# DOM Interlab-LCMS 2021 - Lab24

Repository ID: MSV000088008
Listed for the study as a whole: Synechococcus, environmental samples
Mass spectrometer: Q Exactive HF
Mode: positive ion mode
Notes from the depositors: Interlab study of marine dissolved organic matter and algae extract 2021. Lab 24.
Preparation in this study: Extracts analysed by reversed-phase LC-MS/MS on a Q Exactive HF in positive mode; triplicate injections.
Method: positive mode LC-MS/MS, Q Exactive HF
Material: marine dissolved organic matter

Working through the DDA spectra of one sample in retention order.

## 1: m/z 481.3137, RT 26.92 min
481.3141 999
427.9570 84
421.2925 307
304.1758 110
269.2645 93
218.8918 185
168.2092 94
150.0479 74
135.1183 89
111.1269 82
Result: Not annotated.

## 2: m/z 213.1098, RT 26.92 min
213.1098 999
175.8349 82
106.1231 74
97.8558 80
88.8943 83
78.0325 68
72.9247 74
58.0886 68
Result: Unassigned.

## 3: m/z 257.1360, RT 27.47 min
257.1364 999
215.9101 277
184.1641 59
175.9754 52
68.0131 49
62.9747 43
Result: No annotation.

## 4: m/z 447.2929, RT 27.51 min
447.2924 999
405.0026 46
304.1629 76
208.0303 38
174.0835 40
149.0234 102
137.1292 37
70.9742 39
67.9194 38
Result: Not annotated.

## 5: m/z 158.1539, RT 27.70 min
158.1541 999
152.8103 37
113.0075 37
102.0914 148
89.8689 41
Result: C9H20NO+; most likely C9H19NO as [M+H]+. No structure assigned. (p = 0.90).
Annotated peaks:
- 158.1541: C9H20NO+ precursor
- 102.0914: C5H12NO+

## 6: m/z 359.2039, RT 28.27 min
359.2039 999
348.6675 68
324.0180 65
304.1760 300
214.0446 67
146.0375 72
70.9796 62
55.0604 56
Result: Not annotated.

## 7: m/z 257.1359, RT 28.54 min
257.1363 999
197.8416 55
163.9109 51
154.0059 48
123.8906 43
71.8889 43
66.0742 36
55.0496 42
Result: Unknown.

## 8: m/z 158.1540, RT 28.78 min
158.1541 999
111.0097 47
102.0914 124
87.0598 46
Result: C9H20NO+; most likely C9H19NO as [M+H]+. No structure assigned. (p = 0.90).
Annotated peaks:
- 158.1541: C9H20NO+ precursor
- 102.0914: C5H12NO+

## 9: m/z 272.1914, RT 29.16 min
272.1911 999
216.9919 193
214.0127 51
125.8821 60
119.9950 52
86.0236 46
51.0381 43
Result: Unassigned.

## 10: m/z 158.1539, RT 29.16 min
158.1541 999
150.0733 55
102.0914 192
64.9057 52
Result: C9H20NO+; most likely C9H19NO as [M+H]+. No structure assigned. (p = 0.90).
Annotated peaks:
- 158.1541: C9H20NO+ precursor
- 102.0914: C5H12NO+

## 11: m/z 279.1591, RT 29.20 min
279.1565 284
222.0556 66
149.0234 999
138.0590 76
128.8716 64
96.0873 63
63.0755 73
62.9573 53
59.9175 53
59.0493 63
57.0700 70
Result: C16H23O4+; most likely C16H22O4 as [M+H]+. No structure assigned. Likely class: Benzene and substituted derivatives. (p = 0.95).
Annotated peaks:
- 279.1565: C16H23O4+ precursor
- 149.0234: C8H5O3+
- 59.0493: C3H7O+
- 57.0700: C4H9+
Ranked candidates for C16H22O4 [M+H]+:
- Dibutyl phthalate, CCCCOC(=O)c1ccccc1C(=O)OCCCC, p=30%
- Octyl hydrogen phthalate, CCCCCCCCOC(=O)c1ccccc1C(=O)O, p=11%
- Diisobutyl phthalate, CC(C)COC(=O)c1ccccc1C(=O)OCC(C)C, p=11%
- 2-Methyl butyl propyl phthalate, CCCOC(=O)c1ccccc1C(=O)OCC(C)CC, p=4%
- MEHP, CCCCC(CC)COC(=O)c1ccccc1C(=O)O, p=4%
- other, p=40%

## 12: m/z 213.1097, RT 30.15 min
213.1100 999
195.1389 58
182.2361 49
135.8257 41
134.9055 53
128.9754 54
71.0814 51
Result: Unknown.

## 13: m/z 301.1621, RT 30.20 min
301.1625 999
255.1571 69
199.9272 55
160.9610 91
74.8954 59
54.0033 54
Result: No confident match or formula.

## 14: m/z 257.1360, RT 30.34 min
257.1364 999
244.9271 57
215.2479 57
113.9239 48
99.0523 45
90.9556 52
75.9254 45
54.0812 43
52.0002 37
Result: No confident match or formula.

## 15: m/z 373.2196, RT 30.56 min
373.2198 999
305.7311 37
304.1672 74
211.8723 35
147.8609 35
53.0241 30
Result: Unknown.

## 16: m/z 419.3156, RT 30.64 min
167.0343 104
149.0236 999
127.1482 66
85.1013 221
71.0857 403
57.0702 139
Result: The ion is best explained as C26H43O4+.
Annotated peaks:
- 167.0343: C8H7O4+
- 149.0236: C8H5O3+
- 127.1482: C9H19+
- 85.1013: C6H13+
- 71.0857: C5H11+
- 57.0702: C4H9+

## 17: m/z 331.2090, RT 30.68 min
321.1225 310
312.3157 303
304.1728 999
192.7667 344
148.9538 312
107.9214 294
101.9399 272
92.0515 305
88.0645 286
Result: Not annotated.

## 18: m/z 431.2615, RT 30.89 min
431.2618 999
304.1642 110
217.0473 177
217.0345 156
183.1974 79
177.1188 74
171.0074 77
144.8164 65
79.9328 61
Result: Not annotated.

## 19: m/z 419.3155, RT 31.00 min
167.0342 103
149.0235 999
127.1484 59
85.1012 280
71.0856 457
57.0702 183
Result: The ion is best explained as C26H43O4+.
Annotated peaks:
- 167.0342: C8H7O4+
- 149.0235: C8H5O3+
- 127.1484: C9H19+
- 85.1012: C6H13+
- 71.0856: C5H11+
- 57.0702: C4H9+

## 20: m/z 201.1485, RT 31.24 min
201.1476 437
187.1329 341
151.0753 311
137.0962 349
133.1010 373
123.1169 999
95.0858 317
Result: C11H21O3+; most likely C11H20O3 as [M+H]+. No structure assigned. (p = 0.93).
Annotated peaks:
- 201.1476: C11H21O3+ precursor
- 187.1329: C10H19O3+
- 137.0962: C9H13O+
- 133.1010: C10H13+
- 123.1169: C9H15+
- 95.0858: C7H11+

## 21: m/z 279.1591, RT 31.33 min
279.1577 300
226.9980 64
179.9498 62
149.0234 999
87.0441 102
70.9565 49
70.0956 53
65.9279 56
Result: C16H23O4+; most likely C16H22O4 as [M+H]+. No structure assigned. Likely class: Benzene and substituted derivatives. (p = 0.95).
Annotated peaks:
- 279.1577: C16H23O4+ precursor
- 149.0234: C8H5O3+
- 87.0441: C4H7O2+
Ranked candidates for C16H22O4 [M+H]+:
- Dibutyl phthalate, CCCCOC(=O)c1ccccc1C(=O)OCCCC, p=13%
- Octyl hydrogen phthalate, CCCCCCCCOC(=O)c1ccccc1C(=O)O, p=4%
- Diisobutyl phthalate, CC(C)COC(=O)c1ccccc1C(=O)OCC(C)C, p=4%
- other, p=79%

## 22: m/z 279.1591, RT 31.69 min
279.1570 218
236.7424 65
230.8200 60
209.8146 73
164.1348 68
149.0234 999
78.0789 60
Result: C16H23O4+; most likely C16H22O4 as [M+H]+. No structure assigned. Likely class: Benzene and substituted derivatives. (p = 0.95).
Annotated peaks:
- 279.1570: C16H23O4+ precursor
- 149.0234: C8H5O3+
Ranked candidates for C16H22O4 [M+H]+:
- Dibutyl phthalate, CCCCOC(=O)c1ccccc1C(=O)OCCCC, p=15%
- Octyl hydrogen phthalate, CCCCCCCCOC(=O)c1ccccc1C(=O)O, p=6%
- Diisobutyl phthalate, CC(C)COC(=O)c1ccccc1C(=O)OCC(C)C, p=5%
- other, p=74%

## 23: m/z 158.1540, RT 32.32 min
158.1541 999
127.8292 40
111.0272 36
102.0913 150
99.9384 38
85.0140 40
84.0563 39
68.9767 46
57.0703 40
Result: C9H20NO+; most likely C9H19NO as [M+H]+. No structure assigned. (p = 0.90).
Annotated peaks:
- 158.1541: C9H20NO+ precursor
- 102.0913: C5H12NO+
- 57.0703: C4H9+
Ranked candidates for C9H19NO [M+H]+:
- N,N-dibutylformamide, CCCCN(C=O)CCCC, p=23%
- N-tert-butyl-2,2-dimethylpropanamide, CC(C)(C)NC(=O)C(C)(C)C, p=4%
- other, p=73%

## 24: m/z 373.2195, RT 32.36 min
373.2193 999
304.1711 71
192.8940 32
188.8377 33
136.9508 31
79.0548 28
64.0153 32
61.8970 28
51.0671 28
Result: Unassigned.

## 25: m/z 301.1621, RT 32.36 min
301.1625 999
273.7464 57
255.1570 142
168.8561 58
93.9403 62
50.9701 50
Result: No confident match or formula.

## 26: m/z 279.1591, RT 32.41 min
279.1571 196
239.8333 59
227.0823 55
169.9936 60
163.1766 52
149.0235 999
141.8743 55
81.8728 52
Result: C16H23O4+; most likely C16H22O4 as [M+H]+. No structure assigned. Likely class: Benzene and substituted derivatives. (p = 0.96).
Annotated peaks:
- 279.1571: C16H23O4+ precursor
- 149.0235: C8H5O3+
Ranked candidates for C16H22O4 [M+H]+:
- Dibutyl phthalate, CCCCOC(=O)c1ccccc1C(=O)OCCCC, p=13%
- Octyl hydrogen phthalate, CCCCCCCCOC(=O)c1ccccc1C(=O)O, p=5%
- Diisobutyl phthalate, CC(C)COC(=O)c1ccccc1C(=O)OCC(C)C, p=5%
- other, p=77%

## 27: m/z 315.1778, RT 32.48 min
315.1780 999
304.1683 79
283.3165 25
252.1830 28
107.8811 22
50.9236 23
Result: Not annotated.

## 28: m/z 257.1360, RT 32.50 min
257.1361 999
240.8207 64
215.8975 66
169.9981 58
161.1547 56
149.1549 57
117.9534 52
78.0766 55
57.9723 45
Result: Unknown.

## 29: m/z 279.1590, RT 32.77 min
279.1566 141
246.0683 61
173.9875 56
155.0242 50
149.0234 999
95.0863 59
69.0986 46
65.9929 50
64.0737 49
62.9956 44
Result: C16H23O4+; most likely C16H22O4 as [M+H]+. No structure assigned. Likely class: Benzene and substituted derivatives. (p = 0.99).
Annotated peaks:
- 279.1566: C16H23O4+ precursor
- 149.0234: C8H5O3+
- 95.0863: C7H11+
Ranked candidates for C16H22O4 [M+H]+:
- Dibutyl phthalate, CCCCOC(=O)c1ccccc1C(=O)OCCCC, p=28%
- Octyl hydrogen phthalate, CCCCCCCCOC(=O)c1ccccc1C(=O)O, p=5%
- Diisobutyl phthalate, CC(C)COC(=O)c1ccccc1C(=O)OCC(C)C, p=4%
- other, p=63%

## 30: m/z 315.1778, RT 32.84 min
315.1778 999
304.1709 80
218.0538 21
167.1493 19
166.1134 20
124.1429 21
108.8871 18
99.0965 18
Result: Not annotated.

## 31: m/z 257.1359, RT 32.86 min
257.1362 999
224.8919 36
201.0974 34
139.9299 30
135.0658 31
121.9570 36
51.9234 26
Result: Unknown.

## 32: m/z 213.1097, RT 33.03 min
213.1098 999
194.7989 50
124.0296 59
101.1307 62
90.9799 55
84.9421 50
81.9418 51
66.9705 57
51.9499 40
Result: No annotation.

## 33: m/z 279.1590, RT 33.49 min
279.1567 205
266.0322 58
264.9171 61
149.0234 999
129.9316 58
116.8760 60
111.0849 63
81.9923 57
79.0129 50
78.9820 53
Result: C16H23O4+; most likely C16H22O4 as [M+H]+. No structure assigned. Likely class: Benzene and substituted derivatives. (p = 0.95).
Annotated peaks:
- 279.1567: C16H23O4+ precursor
- 149.0234: C8H5O3+
Ranked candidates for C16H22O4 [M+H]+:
- Octyl hydrogen phthalate, CCCCCCCCOC(=O)c1ccccc1C(=O)O, p=14%
- Diisobutyl phthalate, CC(C)COC(=O)c1ccccc1C(=O)OCC(C)C, p=6%
- Dibutyl phthalate, CCCCOC(=O)c1ccccc1C(=O)OCCCC, p=5%
- other, p=75%
